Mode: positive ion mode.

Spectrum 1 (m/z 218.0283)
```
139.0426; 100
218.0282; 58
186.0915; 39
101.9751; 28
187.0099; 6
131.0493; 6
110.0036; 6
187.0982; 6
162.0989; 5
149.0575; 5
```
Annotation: No annotation. CE 27.5.

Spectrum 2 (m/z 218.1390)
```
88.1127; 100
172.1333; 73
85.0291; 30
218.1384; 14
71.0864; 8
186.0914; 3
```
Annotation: Ion formula C10H20NO4+; adduct and structure open. CE 27.5.
Peak formulas, by exact mass: 218.1384: C10H20NO4+ (precursor); 172.1333: C9H18NO2+ (loss of CH2O2); 88.1127: C5H14N+; 85.0291: C4H5O2+; 71.0864: C5H11+

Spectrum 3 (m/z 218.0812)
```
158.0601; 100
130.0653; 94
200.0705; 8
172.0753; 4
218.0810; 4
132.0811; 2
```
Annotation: C12H12NO3+; most likely C12H11NO3 as [M+H]+. No structure assigned. CE 27.5.
Peak formulas, by exact mass: 218.0810: C12H12NO3+ (precursor); 200.0705: C12H10NO2+ (loss of H2O); 158.0601: C10H8NO+ (loss of C2H4O2); 130.0653: C9H8N+ (loss of C3H4O3)

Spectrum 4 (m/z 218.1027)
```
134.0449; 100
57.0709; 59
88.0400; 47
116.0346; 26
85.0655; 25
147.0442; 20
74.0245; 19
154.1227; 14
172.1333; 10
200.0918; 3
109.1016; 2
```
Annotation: C9H16NO5+; most likely C9H15NO5 as [M+H]+. No structure assigned. Class: Carboxylic acids and derivatives. CE 27.5.
Peak formulas, by exact mass: 147.0442: C9H7O2+ (loss of H9NO3); 134.0449: C4H8NO4+ (loss of C5H8O); 116.0346: C4H6NO3+; 88.0400: C3H6NO2+; 85.0655: C5H9O+; 74.0245: C2H4NO2+; 57.0709: C4H9+
Structure candidates for C9H15NO5 [M+H]+, most likely first: 2-(pentanoylamino)butanedioic acid, CCCCC(=O)NC(CC(=O)O)C(=O)O (in silico), p=0.23; something else, p=0.77

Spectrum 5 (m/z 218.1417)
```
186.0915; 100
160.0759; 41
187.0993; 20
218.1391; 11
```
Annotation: No confident match or formula. CE 27.5.

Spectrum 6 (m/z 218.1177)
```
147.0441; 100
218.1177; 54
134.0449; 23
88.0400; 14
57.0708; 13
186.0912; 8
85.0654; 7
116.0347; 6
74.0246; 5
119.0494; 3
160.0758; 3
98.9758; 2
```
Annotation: Ion formula C13H16NO2+; adduct and structure open. CE 27.5.
Peak formulas, by exact mass: 218.1177: C13H16NO2+ (precursor); 186.0912: C12H12NO+ (loss of CH4O); 147.0441: C9H7O2+ (loss of C4H9N); 88.0400: C3H6NO2+; 85.0654: C5H9O+; 74.0246: C2H4NO2+; 57.0708: C4H9+
Structure candidates for C13H17NO3 [M+H-H2O]+, most likely first: CC(C)(N)COC(=O)C=Cc1ccc(O)cc1 (in silico), p=0.10; CC(C)(CO)NC(=O)C=Cc1ccc(O)cc1, p=0.07; CC(C)(O)CNC(=O)C=Cc1ccc(O)cc1, p=0.03; something else, p=0.80

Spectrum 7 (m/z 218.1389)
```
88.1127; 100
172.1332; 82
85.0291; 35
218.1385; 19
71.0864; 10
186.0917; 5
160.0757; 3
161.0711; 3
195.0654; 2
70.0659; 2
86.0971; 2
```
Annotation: Ion formula C10H20NO4+; adduct and structure open. CE 27.5.
Peak formulas, by exact mass: 218.1385: C10H20NO4+ (precursor); 172.1332: C9H18NO2+ (loss of CH2O2); 88.1127: C5H14N+; 85.0291: C4H5O2+; 71.0864: C5H11+

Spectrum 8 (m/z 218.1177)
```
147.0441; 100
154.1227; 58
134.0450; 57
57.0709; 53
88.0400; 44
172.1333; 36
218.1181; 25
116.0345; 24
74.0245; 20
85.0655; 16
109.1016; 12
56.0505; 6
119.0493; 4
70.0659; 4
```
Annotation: Ion formula C13H16NO2+; adduct and structure open. CE 27.5.
Peak formulas, by exact mass: 218.1181: C13H16NO2+ (precursor); 147.0441: C9H7O2+ (loss of C4H9N); 119.0493: C8H7O+ (loss of C5H9NO); 109.1016: C8H13+; 88.0400: C3H6NO2+; 85.0655: C5H9O+; 74.0245: C2H4NO2+; 70.0659: C4H8N+; 57.0709: C4H9+; 56.0505: C3H6N+
Structure candidates for C13H17NO3 [M+H-H2O]+, most likely first: CC(C)(N)COC(=O)C=Cc1ccc(O)cc1 (in silico), p=0.10; CC(C)(CO)NC(=O)C=Cc1ccc(O)cc1, p=0.07; CC(C)(O)CNC(=O)C=Cc1ccc(O)cc1, p=0.03; something else, p=0.80

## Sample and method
Organism listed for the study: Selaginella moellendorffii
Instrument: Q Exactive
Dataset: Reference metabolome of Selaginella moellendorffii, several tissues, redundant spectra removed
